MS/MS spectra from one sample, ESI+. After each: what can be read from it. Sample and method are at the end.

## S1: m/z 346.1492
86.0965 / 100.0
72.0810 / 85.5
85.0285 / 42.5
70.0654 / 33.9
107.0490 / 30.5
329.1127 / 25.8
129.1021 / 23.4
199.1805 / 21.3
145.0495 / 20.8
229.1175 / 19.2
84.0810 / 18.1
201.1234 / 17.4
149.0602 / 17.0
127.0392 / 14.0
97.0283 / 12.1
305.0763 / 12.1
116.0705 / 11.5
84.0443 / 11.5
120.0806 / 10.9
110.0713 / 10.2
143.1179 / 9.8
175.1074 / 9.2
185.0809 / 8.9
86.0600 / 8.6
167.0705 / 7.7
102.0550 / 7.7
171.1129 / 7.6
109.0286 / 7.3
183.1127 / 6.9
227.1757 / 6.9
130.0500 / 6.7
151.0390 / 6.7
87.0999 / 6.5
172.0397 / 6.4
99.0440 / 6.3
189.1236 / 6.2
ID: Composition C15H24NO8+; not identified further. Retention time: 85 s.
Peaks: m/z 185.0809 C9H13O4+ (loss of C6H11NO4) | m/z 172.0397 C10H6NO2+ (loss of C5H18O6) | m/z 167.0705 C9H11O3+ (loss of C6H13NO5) | m/z 151.0390 C8H7O3+ (loss of C7H17NO5) | m/z 149.0602 C9H9O2+ (loss of C6H15NO6) | m/z 145.0495 C6H9O4+ | m/z 127.0392 C6H7O3+ | m/z 109.0286 C6H5O2+ | m/z 107.0490 C7H7O+ | m/z 99.0440 C5H7O2+ | m/z 97.0283 C5H5O2+ | m/z 85.0285 C4H5O2+

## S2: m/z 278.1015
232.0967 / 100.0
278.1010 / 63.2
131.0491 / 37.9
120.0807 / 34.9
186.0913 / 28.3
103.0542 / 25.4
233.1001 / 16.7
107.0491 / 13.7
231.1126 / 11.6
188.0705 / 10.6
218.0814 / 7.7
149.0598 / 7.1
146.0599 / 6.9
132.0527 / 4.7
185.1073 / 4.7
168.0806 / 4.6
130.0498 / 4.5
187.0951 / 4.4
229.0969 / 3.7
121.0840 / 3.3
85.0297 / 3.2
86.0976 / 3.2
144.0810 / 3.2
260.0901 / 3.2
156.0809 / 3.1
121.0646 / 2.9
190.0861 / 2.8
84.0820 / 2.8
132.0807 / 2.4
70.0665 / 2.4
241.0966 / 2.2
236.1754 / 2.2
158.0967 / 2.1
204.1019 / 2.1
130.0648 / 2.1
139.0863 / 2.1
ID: Composition C14H16NO5+; not identified further. Likely class: Carboxylic acids and derivatives. Retention time: 85 s.
Peaks: m/z 278.1010 C14H16NO5+ (precursor) | m/z 232.0967 C13H14NO3+ (loss of CH2O2) | m/z 218.0814 C12H12NO3+ (loss of C2H4O2) | m/z 188.0705 C11H10NO2+ (loss of C3H6O3) | m/z 186.0913 C12H12NO+ (loss of C2H4O4) | m/z 168.0806 C12H10N+ (loss of C2H6O5) | m/z 149.0598 C9H9O2+ (loss of C5H7NO3) | m/z 146.0599 C9H8NO+ (loss of C5H8O4) | m/z 131.0491 C9H7O+ (loss of C5H9NO4) | m/z 130.0498 C5H8NO3+ (loss of C9H8O2) | m/z 120.0807 C8H10N+ (loss of C6H6O5) | m/z 107.0491 C7H7O+ (loss of C7H9NO4) | m/z 103.0542 C8H7+ (loss of C6H9NO5)

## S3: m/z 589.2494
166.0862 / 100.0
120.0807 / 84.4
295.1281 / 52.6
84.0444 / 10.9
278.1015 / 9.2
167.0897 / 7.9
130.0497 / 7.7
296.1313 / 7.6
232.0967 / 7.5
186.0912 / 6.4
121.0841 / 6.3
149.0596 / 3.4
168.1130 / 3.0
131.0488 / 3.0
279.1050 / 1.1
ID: Composition C28H37N4O10+; not identified further. Likely class: Carboxylic acids and derivatives. Retention time: 86 s.
Peaks: m/z 295.1281 C14H19N2O5+ | m/z 278.1015 C14H16NO5+ | m/z 232.0967 C13H14NO3+ | m/z 186.0912 C12H12NO+ | m/z 166.0862 C9H12NO2+ | m/z 130.0497 C5H8NO3+ | m/z 120.0807 C8H10N+ | m/z 84.0444 C4H6NO+

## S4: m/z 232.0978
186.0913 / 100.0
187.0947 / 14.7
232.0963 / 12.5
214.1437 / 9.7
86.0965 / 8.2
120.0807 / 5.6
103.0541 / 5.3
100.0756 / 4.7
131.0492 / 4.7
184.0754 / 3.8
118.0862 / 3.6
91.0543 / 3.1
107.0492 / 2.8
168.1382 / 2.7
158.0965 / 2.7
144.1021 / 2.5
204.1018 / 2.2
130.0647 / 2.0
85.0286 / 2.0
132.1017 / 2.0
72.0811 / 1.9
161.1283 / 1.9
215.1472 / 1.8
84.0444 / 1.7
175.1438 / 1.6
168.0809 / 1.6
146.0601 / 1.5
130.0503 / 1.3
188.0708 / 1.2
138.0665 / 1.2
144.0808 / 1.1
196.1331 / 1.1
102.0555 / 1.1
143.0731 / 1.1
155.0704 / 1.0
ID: Composition C13H14NO3+; not identified further. Retention time: 86 s.
Ranked candidates for C13H13NO3 [M+H]+: O=C(O)C(Cc1ccccc1)N1CC=CC1=O (in silico) (8%) | 2-(furan-2-ylamino)-3-phenylpropanoic acid, O=C(O)C(Cc1ccccc1)Nc1ccco1 (4%) | other (88%)
Peaks: m/z 232.0963 C13H14NO3+ (precursor) | m/z 186.0913 C12H12NO+ (loss of CH2O2) | m/z 131.0492 C9H7O+ (loss of C4H7NO2) | m/z 120.0807 C8H10N+ (loss of C5H4O3) | m/z 103.0541 C8H7+ (loss of C5H7NO3) | m/z 100.0756 C5H10NO+ (loss of C8H4O2)

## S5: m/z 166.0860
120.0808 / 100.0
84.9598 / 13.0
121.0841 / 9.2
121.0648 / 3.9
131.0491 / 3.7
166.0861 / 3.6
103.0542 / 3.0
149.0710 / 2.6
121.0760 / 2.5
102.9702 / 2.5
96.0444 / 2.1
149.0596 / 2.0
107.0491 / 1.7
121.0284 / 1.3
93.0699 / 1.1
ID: Composition C9H12NO2+; not identified further. Likely class: Carboxylic acids and derivatives. Possibly an in-source product of S3. Retention time: 87 s.
Peaks: m/z 166.0861 C9H12NO2+ (precursor) | m/z 120.0808 C8H10N+ (loss of CH2O2)

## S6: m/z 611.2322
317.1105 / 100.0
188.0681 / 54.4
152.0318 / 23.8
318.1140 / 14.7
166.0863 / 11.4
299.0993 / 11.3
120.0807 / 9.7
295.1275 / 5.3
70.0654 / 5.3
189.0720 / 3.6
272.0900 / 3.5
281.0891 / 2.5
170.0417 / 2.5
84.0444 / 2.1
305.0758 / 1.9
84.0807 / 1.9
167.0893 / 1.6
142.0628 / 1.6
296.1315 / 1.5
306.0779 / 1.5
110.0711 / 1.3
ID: Composition C28H36N4NaO10+; not identified further. Likely class: Carboxylic acids and derivatives. Retention time: 87 s.
Peaks: m/z 188.0681 C9H11NNaO2+ | m/z 166.0863 C9H12NO2+ | m/z 152.0318 C5H7NNaO3+ | m/z 120.0807 C8H10N+ | m/z 70.0654 C4H8N+

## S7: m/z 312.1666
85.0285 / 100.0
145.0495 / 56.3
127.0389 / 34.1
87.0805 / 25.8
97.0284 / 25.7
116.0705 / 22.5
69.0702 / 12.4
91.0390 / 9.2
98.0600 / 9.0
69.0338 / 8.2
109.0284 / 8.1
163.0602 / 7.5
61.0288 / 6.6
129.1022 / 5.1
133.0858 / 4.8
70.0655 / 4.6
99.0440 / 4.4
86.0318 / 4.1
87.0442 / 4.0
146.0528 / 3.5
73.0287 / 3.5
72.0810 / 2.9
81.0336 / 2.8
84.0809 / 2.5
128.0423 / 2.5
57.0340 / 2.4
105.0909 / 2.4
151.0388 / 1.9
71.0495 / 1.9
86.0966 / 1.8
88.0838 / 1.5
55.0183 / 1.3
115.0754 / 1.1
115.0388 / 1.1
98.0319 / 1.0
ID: Composition C12H26NO8+; not identified further. Retention time: 90 s.
Peaks: m/z 163.0602 C6H11O5+ (loss of C6H15NO3) | m/z 145.0495 C6H9O4+ (loss of C6H17NO4) | m/z 133.0858 C6H13O3+ (loss of C6H13NO5) | m/z 127.0389 C6H7O3+ (loss of C6H19NO5) | m/z 109.0284 C6H5O2+ | m/z 99.0440 C5H7O2+ | m/z 97.0284 C5H5O2+ | m/z 91.0390 C3H7O3+ | m/z 87.0805 C5H11O+ | m/z 85.0285 C4H5O2+ | m/z 69.0702 C5H9+ | m/z 69.0338 C4H5O+ | m/z 61.0288 C2H5O2+

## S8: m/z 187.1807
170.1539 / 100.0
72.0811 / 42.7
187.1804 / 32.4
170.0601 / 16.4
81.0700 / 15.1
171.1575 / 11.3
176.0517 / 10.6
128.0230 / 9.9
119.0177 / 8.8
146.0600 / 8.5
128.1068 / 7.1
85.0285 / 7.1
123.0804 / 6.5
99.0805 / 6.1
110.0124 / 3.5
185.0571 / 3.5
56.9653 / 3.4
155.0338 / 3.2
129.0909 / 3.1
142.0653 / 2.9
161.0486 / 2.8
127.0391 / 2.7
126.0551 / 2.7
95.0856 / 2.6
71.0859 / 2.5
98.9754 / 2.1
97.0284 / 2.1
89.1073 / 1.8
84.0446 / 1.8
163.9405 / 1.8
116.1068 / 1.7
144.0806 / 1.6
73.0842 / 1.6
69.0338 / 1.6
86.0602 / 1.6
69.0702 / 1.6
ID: Ion C10H23N2O+, likely [M+H]+ of C10H22N2O; structure open. Retention time: 91 s.
Peaks: m/z 187.1804 C10H23N2O+ (precursor) | m/z 170.1539 C10H20NO+ (loss of NH3) | m/z 128.1068 C7H14NO+ (loss of C3H9N) | m/z 99.0805 C6H11O+ (loss of C4H12N2) | m/z 81.0700 C6H9+ (loss of C4H14N2O) | m/z 72.0811 C4H10N+ (loss of C6H13NO)

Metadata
Source: Mus musculus
Instrument: Q Exactive
Study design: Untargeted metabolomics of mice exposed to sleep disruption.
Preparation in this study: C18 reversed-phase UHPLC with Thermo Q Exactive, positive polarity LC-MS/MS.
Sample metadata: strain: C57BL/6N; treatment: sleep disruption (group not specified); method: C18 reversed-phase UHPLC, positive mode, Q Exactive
Title: ONR MouseStudy
